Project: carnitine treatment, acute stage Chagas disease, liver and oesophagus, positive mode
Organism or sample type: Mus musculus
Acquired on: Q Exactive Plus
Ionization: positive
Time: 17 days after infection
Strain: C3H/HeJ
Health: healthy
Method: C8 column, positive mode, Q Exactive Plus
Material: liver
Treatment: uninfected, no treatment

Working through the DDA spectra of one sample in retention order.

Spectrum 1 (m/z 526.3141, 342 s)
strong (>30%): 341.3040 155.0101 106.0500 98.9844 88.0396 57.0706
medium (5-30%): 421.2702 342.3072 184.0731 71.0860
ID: Fragments: 341.3040 C21H41O3+, 88.0396 C3H6NO2+. Lipid LPS 18:0 (C24H48NO9P, [M+H]+); chains and positions are not fixed.

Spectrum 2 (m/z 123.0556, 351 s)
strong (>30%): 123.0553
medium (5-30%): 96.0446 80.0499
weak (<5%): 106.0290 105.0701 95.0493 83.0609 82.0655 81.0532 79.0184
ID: C6H6N2O, [M+H]+: Nicotinamide or an isomer (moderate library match). NC(=O)c1cccnc1 The spectrum does not separate it from Isonicotinamide (NC(=O)c1ccncc1).

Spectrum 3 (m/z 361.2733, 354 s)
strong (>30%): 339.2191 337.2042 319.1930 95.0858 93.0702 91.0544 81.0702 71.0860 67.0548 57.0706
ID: Composition C23H37O3+; not identified further.

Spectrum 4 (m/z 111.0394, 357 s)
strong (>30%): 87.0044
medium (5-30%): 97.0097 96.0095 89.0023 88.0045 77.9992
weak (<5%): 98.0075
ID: Unknown.

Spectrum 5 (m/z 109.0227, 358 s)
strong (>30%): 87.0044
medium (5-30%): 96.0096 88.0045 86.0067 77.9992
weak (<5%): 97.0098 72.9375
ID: Not annotated.

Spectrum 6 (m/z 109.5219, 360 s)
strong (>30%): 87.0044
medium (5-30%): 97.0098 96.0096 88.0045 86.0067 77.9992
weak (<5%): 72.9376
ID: No confident match or formula.

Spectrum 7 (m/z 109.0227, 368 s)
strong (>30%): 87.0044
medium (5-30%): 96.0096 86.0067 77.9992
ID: Unassigned.

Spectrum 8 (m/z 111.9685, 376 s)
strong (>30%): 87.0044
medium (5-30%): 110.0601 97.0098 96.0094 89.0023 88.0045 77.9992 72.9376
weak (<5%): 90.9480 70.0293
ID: Not annotated.

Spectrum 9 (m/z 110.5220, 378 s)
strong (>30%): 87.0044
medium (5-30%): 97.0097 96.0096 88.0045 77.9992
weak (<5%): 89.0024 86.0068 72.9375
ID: No annotation.

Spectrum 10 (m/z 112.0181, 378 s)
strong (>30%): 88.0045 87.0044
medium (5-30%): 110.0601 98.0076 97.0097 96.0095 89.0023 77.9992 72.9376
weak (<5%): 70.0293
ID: No annotation.

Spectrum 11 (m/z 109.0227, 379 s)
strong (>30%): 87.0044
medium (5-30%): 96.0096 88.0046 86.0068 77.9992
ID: Unknown.

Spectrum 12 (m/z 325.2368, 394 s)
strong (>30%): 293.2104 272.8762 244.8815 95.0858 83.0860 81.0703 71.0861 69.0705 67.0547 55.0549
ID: Composition C19H33O4+; not identified further.

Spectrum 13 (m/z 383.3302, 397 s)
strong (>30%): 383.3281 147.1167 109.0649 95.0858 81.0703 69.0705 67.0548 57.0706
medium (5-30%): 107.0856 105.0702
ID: Unassigned.

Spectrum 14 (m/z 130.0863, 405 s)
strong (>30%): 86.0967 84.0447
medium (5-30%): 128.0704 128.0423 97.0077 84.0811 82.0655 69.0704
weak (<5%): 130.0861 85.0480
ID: Composition C6H12NO2+; not identified further.

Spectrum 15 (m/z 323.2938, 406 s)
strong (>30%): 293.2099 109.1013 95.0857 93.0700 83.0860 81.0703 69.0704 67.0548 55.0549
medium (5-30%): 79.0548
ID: Best ion formula, uncertain: C21H39O2+.

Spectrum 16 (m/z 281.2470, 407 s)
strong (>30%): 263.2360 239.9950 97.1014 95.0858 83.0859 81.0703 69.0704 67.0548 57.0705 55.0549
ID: [M+H]+ of C18H32O2. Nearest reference: FA 18:2; the fit is partial. Double-bond position and branching are not determined. Belongs to fatty acid.

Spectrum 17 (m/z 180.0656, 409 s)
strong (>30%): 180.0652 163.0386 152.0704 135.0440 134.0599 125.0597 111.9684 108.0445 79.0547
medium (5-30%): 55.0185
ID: Composition C9H10NO3+; not identified further.
Candidates for C9H11NO4 [M+H-H2O]+, with the chance of each: 30% dopa, NC(Cc1ccc(O)c(O)c1)C(=O)O | 70% other

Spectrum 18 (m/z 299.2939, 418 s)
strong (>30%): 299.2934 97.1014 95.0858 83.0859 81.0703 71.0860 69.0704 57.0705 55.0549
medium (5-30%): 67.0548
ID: Fragments: 69.0704 C5H9+, 57.0705 C4H9+. Ion C19H39O2+, likely [M+H]+ of C19H38O2; structure open. Likely class: Fatty Acyls.

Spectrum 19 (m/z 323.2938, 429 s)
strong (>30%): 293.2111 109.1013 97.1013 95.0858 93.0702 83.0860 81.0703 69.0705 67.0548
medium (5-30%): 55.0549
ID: Composition C21H39O2+; not identified further.

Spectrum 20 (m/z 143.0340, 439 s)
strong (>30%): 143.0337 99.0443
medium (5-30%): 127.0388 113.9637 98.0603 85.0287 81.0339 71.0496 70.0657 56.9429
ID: Composition C6H7O4+; not identified further.

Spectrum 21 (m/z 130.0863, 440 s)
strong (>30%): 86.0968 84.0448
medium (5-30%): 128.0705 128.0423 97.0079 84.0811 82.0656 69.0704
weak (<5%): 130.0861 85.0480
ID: Composition C6H12NO2+; not identified further.
